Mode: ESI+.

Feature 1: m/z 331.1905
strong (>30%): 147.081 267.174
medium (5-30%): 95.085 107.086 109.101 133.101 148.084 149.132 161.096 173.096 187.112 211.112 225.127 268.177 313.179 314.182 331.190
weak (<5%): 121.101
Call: Composition C20H27O4+; not identified further. Confidence 1.00. Observed at 188 s.
Annotated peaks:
  m/z 331.190 C20H27O4+ (precursor)
  m/z 313.179 C20H25O3+ loss of H2O
  m/z 267.174 C19H23O+ loss of CH2O2 + H2O
  m/z 225.127 C16H17O+ loss of C4H10O3
  m/z 211.112 C15H15O+ loss of C5H12O3
  m/z 187.112 C13H15O+ loss of C7H12O3
  m/z 173.096 C12H13O+ loss of C8H14O3
  m/z 161.096 C11H13O+ loss of C9H14O3
  m/z 149.132 C11H17+ loss of C9H10O4
  m/z 147.081 C10H11O+ loss of C10H16O3
  m/z 133.101 C10H13+ loss of C10H14O4
  m/z 109.101 C8H13+
  m/z 107.086 C8H11+
  m/z 95.085 C7H11+

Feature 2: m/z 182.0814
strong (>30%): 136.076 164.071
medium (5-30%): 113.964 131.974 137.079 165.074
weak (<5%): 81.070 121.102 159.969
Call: Composition C9H12NO3+; not identified further. Confidence 0.99. Observed at 160 s.
Annotated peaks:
  m/z 164.071 C9H10NO2+ loss of H2O
  m/z 136.076 C8H10NO+ loss of CH2O2
  m/z 81.070 C6H9+ loss of C3H3NO3

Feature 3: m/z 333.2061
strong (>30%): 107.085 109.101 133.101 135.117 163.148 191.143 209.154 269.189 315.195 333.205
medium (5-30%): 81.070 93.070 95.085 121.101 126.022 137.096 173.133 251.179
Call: Composition C20H29O4+; not identified further. Confidence 1.00. Observed at 179 s.
Annotated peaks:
  m/z 333.205 C20H29O4+ (precursor)
  m/z 315.195 C20H27O3+ loss of H2O
  m/z 269.189 C19H25O+ loss of CH2O2 + H2O
  m/z 251.179 C19H23+ loss of CH6O4
  m/z 209.154 C13H21O2+ loss of C7H8O2
  m/z 191.143 C13H19O+ loss of C7H10O3
  m/z 173.133 C13H17+ loss of C7H12O4
  m/z 163.148 C12H19+ loss of C8H10O4
  m/z 137.096 C9H13O+ loss of C11H16O3
  m/z 135.117 C10H15+ loss of C10H14O4
  m/z 133.101 C10H13+
  m/z 109.101 C8H13+
  m/z 107.085 C8H11+
  m/z 95.085 C7H11+
  m/z 93.070 C7H9+
  m/z 81.070 C6H9+

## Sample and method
Organism: Mus musculus
Mass spectrometer: Q-Exactive
Preparation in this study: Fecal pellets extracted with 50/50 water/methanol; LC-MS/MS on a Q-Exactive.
Material: feces
Extract: 50/50 water/methanol
Medium: high-fat diet
Latitude and longitude as deposited: 32.84 N, 117.26 W
Time: collection 4
Cage: 12
Treatment: room air control
Dose: 4 weeks
Setting: On counter
Genotype: LDLR knockout
Project: Mouse Fecal Metabolites
Repository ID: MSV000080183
